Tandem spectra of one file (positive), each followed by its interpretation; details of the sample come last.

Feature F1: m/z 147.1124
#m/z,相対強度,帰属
58.0654,58,C3H8N+ loss of C3H7NO2
72.0808,999,C4H10N+ loss of C2H5NO2
73.0841,87,
75.0917,81,C3H11N2+ loss of C3H4O2
84.0808,747,C5H10N+ loss of CH5NO2
112.1121,236,
129.1386,184,
130.0863,413,C6H12NO2+ loss of NH3
147.1130,59,C6H15N2O2+ precursor
-> Ion formula C6H15N2O2+; adduct and structure open. Estimated probability 1.00. It comes off at 0.6 min.

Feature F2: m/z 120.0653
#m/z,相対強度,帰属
56.0498,478,C3H6N+ loss of CH2O2 + H2O
58.0654,139,C3H8N+ loss of CH2O3
59.0732,40,
60.0766,40,
74.0600,999,C3H8NO+ loss of CH2O2
84.0809,55,
84.9597,56,
91.0542,69,
97.0076,47,
102.0549,259,C4H8NO2+ loss of H2O
102.0912,91,
120.0657,82,C4H10NO3+ precursor
-> C4H10NO3+; most likely C4H9NO3 as [M+H]+. No structure assigned. Likely class: Carboxylic acids and derivatives. Estimated probability 0.97. It comes off at 0.6 min.
Structure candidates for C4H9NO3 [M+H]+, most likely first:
16% threonine, CC(O)C(N)C(=O)O
84% none of these

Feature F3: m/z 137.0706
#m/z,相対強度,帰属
57.0338,17,C3H5O+ loss of C4H4N2
67.0543,22,C5H7+ loss of C2H2N2O
69.0335,33,C4H5O+ loss of C3H4N2
70.0652,16,C4H8N+ loss of C3HNO
72.0807,25,
79.0543,15,C6H7+ loss of CH2N2O
81.0699,56,C6H9+ loss of CN2O
82.0651,18,C5H8N+ loss of C2HNO
91.0542,84,
93.0699,22,
94.0651,34,C6H8N+ loss of HNCO
95.0853,46,
96.0444,96,C5H6NO+ loss of C2H3N
97.0285,10,
109.0647,72,
110.0598,17,C6H8NO+ loss of HCN
118.0858,19,
137.0708,999,C7H9N2O+ precursor
-> Ion formula C7H9N2O+; adduct and structure open. Estimated probability 1.00. It comes off at 0.7 min.

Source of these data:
Species: Panthera leo
Acquired on: Q Exactive
Study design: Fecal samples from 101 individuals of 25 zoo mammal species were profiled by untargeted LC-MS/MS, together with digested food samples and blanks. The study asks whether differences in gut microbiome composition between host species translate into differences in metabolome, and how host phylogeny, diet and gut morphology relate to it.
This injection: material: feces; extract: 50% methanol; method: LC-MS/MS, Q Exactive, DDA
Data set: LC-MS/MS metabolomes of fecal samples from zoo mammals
